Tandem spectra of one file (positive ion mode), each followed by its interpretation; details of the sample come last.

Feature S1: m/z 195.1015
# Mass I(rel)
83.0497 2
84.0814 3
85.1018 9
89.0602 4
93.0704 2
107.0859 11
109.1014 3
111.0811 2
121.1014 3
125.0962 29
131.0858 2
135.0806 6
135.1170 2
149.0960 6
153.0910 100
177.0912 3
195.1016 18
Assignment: Ion formula C11H15O3+; adduct and structure open. Retention time: 331 s.
Fragment ions: 195.1016: C11H15O3+ precursor; 153.0910: C9H13O2+; 149.0960: C10H13O+; 135.0806: C9H11O+; 125.0962: C8H13O+; 107.0859: C8H11+

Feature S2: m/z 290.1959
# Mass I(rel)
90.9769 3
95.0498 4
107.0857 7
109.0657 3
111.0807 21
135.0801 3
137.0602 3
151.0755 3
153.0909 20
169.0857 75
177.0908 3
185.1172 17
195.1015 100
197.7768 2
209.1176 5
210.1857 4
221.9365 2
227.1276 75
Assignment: Likely formula C14H24O5 ([M+NH4]+, ion C14H28NO5+). Retention time: 337 s.
Fragment ions: 227.1276: C12H19O4+; 209.1176: C12H17O3+; 195.1015: C11H15O3+; 185.1172: C10H17O3+; 153.0909: C9H13O2+; 111.0807: C7H11O+; 107.0857: C8H11+; 95.0498: C6H7O+

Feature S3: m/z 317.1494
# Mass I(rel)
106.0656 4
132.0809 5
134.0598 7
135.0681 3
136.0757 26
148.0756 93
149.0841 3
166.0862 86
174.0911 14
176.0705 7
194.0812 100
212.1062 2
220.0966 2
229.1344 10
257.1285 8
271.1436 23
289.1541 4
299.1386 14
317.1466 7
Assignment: Likely formula C17H20N2O4 ([M+H]+, ion C17H21N2O4+). Retention time: 342 s.
Candidates for C17H20N2O4 [M+H]+, with the chance of each: 0.13 Cc1c(C=O)[nH]c(Cc2[nH]c(C=O)c(C)c2CCC(=O)O)c1C (in silico); 0.03 Cc1c(C=O)[nH]c(Cc2[nH]c(C=O)c(CCC(=O)O)c2C)c1C (in silico); 0.84 not listed
Fragment ions: 317.1466: C17H21N2O4+ precursor; 299.1386: C17H19N2O3+; 271.1436: C16H19N2O2+; 257.1285: C15H17N2O2+; 229.1344: C14H17N2O+; 194.0812: C10H12NO3+; 176.0705: C10H10NO2+; 174.0911: C11H12NO+; 166.0862: C9H12NO2+; 148.0756: C9H10NO+; 136.0757: C8H10NO+; 134.0598: C8H8NO+; 132.0809: C9H10N+

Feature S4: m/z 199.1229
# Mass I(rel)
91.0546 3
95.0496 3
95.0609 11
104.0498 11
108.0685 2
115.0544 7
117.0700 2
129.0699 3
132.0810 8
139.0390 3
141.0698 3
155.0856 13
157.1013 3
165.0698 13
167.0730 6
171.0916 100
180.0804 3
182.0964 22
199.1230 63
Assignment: Likely formula C13H14N2 ([M+H]+, ion C13H15N2+). Retention time: 347 s.
Fragment ions: 199.1230: C13H15N2+ precursor; 182.0964: C13H12N+; 171.0916: C11H11N2+; 155.0856: C12H11+; 132.0810: C9H10N+; 115.0544: C9H7+; 104.0498: C7H6N+; 95.0609: C5H7N2+

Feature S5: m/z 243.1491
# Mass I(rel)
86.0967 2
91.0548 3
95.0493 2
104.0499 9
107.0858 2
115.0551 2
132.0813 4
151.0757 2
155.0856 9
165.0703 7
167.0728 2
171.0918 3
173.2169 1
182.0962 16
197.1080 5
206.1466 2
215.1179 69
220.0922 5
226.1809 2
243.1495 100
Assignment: Ion formula C15H19N2O+; adduct and structure open. Retention time: 363 s.
Fragment ions: 243.1495: C15H19N2O+ precursor; 215.1179: C13H15N2O+; 197.1080: C13H13N2+; 182.0962: C13H12N+; 171.0918: C11H11N2+; 165.0703: C13H9+; 155.0856: C12H11+; 132.0813: C9H10N+; 104.0499: C7H6N+; 91.0548: C7H7+

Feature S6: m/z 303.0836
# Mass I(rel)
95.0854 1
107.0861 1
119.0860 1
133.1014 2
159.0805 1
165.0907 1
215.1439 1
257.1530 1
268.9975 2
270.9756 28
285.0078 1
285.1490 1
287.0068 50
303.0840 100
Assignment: No confident match or formula. Retention time: 364 s.

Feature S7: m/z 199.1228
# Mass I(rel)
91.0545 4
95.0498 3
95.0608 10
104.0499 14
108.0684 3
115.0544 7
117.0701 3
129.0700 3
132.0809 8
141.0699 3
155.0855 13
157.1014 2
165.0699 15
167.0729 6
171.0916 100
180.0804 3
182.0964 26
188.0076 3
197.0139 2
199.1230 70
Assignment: Likely formula C13H14N2 ([M+H]+, ion C13H15N2+). Retention time: 366 s.
Fragment ions: 199.1230: C13H15N2+ precursor; 182.0964: C13H12N+; 171.0916: C11H11N2+; 155.0855: C12H11+; 132.0809: C9H10N+; 115.0544: C9H7+; 104.0499: C7H6N+; 95.0608: C5H7N2+; 91.0545: C7H7+

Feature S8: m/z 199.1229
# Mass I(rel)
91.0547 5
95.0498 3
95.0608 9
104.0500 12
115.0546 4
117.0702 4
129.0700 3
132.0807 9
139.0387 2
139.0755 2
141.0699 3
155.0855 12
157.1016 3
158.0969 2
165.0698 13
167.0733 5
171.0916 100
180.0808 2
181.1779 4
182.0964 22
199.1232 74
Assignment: Likely formula C13H14N2 ([M+H]+, ion C13H15N2+). Retention time: 376 s.
Fragment ions: 199.1232: C13H15N2+ precursor; 182.0964: C13H12N+; 171.0916: C11H11N2+; 155.0855: C12H11+; 132.0807: C9H10N+; 115.0546: C9H7+; 104.0500: C7H6N+; 95.0608: C5H7N2+; 91.0547: C7H7+

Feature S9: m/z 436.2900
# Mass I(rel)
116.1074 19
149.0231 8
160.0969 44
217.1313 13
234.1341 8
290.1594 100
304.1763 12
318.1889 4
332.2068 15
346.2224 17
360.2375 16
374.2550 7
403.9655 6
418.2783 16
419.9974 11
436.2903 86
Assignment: Best ion formula, uncertain: C21H42NO8+. Retention time: 379 s.
Fragment ions: 436.2903: C21H42NO8+ precursor; 374.2550: C19H36NO6+; 360.2375: C18H34NO6+; 346.2224: C17H32NO6+; 332.2068: C16H30NO6+; 304.1763: C14H26NO6+; 290.1594: C13H24NO6+; 234.1341: C10H20NO5+; 160.0969: C7H14NO3+; 149.0231: C8H5O3+; 116.1074: C6H14NO+

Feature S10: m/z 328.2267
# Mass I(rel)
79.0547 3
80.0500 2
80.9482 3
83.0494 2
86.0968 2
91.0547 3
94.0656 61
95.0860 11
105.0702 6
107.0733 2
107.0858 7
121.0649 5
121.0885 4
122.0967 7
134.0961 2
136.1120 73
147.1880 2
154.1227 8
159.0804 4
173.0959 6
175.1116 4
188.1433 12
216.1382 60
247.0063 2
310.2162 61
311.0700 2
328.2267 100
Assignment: Likely formula C21H29NO2 ([M+H]+, ion C21H30NO2+). Class: Phenol ethers. Retention time: 380 s.
Fragment ions: 328.2267: C21H30NO2+ precursor; 310.2162: C21H28NO+; 216.1382: C14H18NO+; 188.1433: C13H18N+; 175.1116: C12H15O+; 173.0959: C12H13O+; 159.0804: C11H11O+; 154.1227: C9H16NO+; 136.1120: C9H14N+; 122.0967: C8H12N+; 121.0649: C8H9O+; 107.0858: C8H11+; 105.0702: C8H9+; 95.0860: C7H11+; 94.0656: C6H8N+

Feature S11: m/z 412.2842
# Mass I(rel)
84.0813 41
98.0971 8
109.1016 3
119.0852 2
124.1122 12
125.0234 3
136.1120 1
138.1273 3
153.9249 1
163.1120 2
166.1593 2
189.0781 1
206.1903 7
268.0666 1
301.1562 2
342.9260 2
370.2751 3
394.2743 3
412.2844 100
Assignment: Ion formula C26H38NO3+; adduct and structure open. Retention time: 383 s.
Fragment ions: 412.2844: C26H38NO3+ precursor; 394.2743: C26H36NO2+; 370.2751: C24H36NO2+; 206.1903: C14H24N+; 166.1593: C11H20N+; 163.1120: C11H15O+; 138.1273: C9H16N+; 125.0234: C6H5O3+; 124.1122: C8H14N+; 109.1016: C8H13+; 98.0971: C6H12N+; 84.0813: C5H10N+

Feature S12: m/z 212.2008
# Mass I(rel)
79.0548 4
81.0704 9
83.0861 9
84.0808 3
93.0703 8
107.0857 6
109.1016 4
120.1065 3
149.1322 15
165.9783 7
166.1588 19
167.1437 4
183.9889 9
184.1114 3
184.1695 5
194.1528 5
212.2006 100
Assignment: Ion formula C13H26NO+; adduct and structure open. Retention time: 385 s.
Fragment ions: 212.2006: C13H26NO+ precursor; 184.1695: C11H22NO+; 167.1437: C11H19O+; 166.1588: C11H20N+; 149.1322: C11H17+; 109.1016: C8H13+; 107.0857: C8H11+; 93.0703: C7H9+; 84.0808: C5H10N+; 83.0861: C6H11+; 81.0704: C6H9+; 79.0548: C6H7+

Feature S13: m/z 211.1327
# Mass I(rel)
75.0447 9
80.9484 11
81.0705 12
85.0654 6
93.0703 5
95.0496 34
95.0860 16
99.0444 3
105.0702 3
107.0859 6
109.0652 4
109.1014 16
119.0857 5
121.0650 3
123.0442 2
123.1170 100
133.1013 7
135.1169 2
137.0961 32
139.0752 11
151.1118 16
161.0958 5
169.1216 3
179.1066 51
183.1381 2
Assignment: Ion formula C12H19O3+; adduct and structure open. Retention time: 388 s.
Fragment ions: 179.1066: C11H15O2+; 161.0958: C11H13O+; 151.1118: C10H15O+; 139.0752: C8H11O2+; 137.0961: C9H13O+; 133.1013: C10H13+; 123.1170: C9H15+; 119.0857: C9H11+; 109.1014: C8H13+; 109.0652: C7H9O+; 107.0859: C8H11+; 95.0860: C7H11+; 95.0496: C6H7O+; 93.0703: C7H9+; 85.0654: C5H9O+; 81.0705: C6H9+; 75.0447: C3H7O2+

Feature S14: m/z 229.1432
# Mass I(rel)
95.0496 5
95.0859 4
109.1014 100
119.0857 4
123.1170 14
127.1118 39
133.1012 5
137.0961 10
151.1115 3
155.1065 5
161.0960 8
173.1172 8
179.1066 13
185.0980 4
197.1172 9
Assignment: Likely formula C12H20O4 ([M+H]+, ion C12H21O4+). Class: Keto acids and derivatives. Retention time: 389 s.
Fragment ions: 197.1172: C11H17O3+; 179.1066: C11H15O2+; 173.1172: C9H17O3+; 161.0960: C11H13O+; 155.1065: C9H15O2+; 137.0961: C9H13O+; 133.1012: C10H13+; 127.1118: C8H15O+; 123.1170: C9H15+; 119.0857: C9H11+; 109.1014: C8H13+; 95.0496: C6H7O+

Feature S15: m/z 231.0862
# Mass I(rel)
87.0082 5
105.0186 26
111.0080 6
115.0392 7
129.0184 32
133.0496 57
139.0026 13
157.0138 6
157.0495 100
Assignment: Likely formula C10H14O6 ([M+H]+, ion C10H15O6+). Retention time: 399 s.
Candidates, with the chance of each: 0.07 5-ethoxy-3-ethoxycarbonyl-3-hydroxy-5-oxopentanoic acid, CCOC(=O)CC(O)(CC(=O)O)C(=O)OCC as [M+H-H2O]+; 0.06 CCOC(=O)CC(=O)CC(=O)C(=O)OCC as [M+H]+ (in silico); 0.05 CCOC(=O)CC(O)(CC(=O)OCC)C(=O)O as [M+H-H2O]+; 0.82 not listed
Fragment ions: 157.0495: C7H9O4+; 157.0138: C6H5O5+; 133.0496: C5H9O4+; 129.0184: C5H5O4+; 115.0392: C5H7O3+; 111.0080: C5H3O3+; 105.0186: C3H5O4+; 87.0082: C3H3O3+

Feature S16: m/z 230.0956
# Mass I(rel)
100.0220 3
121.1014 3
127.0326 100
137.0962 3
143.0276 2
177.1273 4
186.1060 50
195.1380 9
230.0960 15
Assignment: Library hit: Ergothioneine; C9H15N3O2S; [M+H]+; C[N+](C)(C)C(Cc1c[nH]c(=S)[nH]1)C(=O)[O-]. A positional isomer or stereoisomer could give the same spectrum. (Organic acids and derivatives / Carboxylic acids and derivatives). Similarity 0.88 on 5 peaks. Retention time: 400 s.
Fragment ions: 230.0960: C9H16N3O2S+ precursor; 186.1060: C8H16N3S+; 143.0276: C5H7N2OS+; 127.0326: C5H7N2S+; 100.0220: C4H6NS+

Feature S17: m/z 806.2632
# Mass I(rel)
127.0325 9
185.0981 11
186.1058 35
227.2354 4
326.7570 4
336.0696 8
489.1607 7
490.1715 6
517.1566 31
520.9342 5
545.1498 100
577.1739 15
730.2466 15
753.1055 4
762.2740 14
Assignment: Unknown. Retention time: 401 s.

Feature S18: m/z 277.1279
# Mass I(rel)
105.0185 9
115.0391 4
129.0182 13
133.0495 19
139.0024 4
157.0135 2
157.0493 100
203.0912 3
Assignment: Neutral formula C12H20O7 ([M+H]+); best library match Triethyl citrate, SMILES CCOC(=O)CC(O)(CC(=O)OCC)C(=O)OCC. Compound class: Organic acids and derivatives / Carboxylic acids and derivatives. Retention time: 402 s.
Fragment ions: 203.0912: C9H15O5+; 157.0493: C7H9O4+; 133.0495: C5H9O4+; 129.0182: C5H5O4+; 115.0391: C5H7O3+; 105.0185: C3H5O4+

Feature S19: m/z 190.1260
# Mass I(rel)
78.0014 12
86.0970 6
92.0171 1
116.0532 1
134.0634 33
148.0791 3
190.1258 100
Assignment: Likely formula C9H19NOS ([M+H]+, ion C9H20NOS+). Retention time: 410 s.
Fragment ions: 190.1258: C9H20NOS+ precursor; 148.0791: C6H14NOS+; 134.0634: C5H12NOS+; 86.0970: C5H12N+; 78.0014: CH4NOS+

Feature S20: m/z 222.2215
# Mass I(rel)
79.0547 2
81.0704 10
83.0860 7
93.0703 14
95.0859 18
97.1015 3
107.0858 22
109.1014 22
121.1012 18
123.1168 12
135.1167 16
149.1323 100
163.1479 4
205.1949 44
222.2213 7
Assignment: Ion formula C15H28N+; adduct and structure open. Retention time: 412 s.
Fragment ions: 222.2213: C15H28N+ precursor; 205.1949: C15H25+; 149.1323: C11H17+; 135.1167: C10H15+; 123.1168: C9H15+; 121.1012: C9H13+; 109.1014: C8H13+; 107.0858: C8H11+; 95.0859: C7H11+; 93.0703: C7H9+; 83.0860: C6H11+; 81.0704: C6H9+

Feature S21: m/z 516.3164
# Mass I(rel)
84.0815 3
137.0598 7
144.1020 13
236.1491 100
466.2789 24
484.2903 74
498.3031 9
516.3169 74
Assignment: Ion C26H46NO9+; neutral C26H45NO9, RDBE 5; structure open. Retention time: 418 s.
Fragment ions: 516.3169: C26H46NO9+ precursor; 484.2903: C25H42NO8+; 466.2789: C25H40NO7+; 236.1491: C10H22NO5+; 144.1020: C7H14NO2+; 137.0598: C8H9O2+

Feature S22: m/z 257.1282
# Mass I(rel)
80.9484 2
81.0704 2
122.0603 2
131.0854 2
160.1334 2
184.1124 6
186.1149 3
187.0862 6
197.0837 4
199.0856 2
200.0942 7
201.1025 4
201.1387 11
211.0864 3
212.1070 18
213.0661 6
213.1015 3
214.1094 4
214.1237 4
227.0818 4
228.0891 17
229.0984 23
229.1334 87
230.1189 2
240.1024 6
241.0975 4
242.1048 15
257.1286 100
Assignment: Ion formula C15H17N2O2+; adduct and structure open. May be an in-source fragment. Retention time: 421 s.
Fragment ions: 257.1286: C15H17N2O2+ precursor; 242.1048: C14H14N2O2+•; 241.0975: C14H13N2O2+; 240.1024: C15H14NO2+; 229.1334: C14H17N2O+; 228.0891: C13H12N2O2+•; 227.0818: C13H11N2O2+; 214.1237: C14H16NO+; 213.0661: C12H9N2O2+; 212.1070: C14H14NO+; 201.1387: C13H17N2+; 201.1025: C12H13N2O+; 187.0862: C11H11N2O+; 184.1124: C13H14N+

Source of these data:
Source given for the study: environmental samples
Acquired on: Q Exactive
Preparation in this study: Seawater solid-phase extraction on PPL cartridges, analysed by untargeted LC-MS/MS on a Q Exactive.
Material: coastal sea water DOM
Extract: PPL solid-phase extraction
Data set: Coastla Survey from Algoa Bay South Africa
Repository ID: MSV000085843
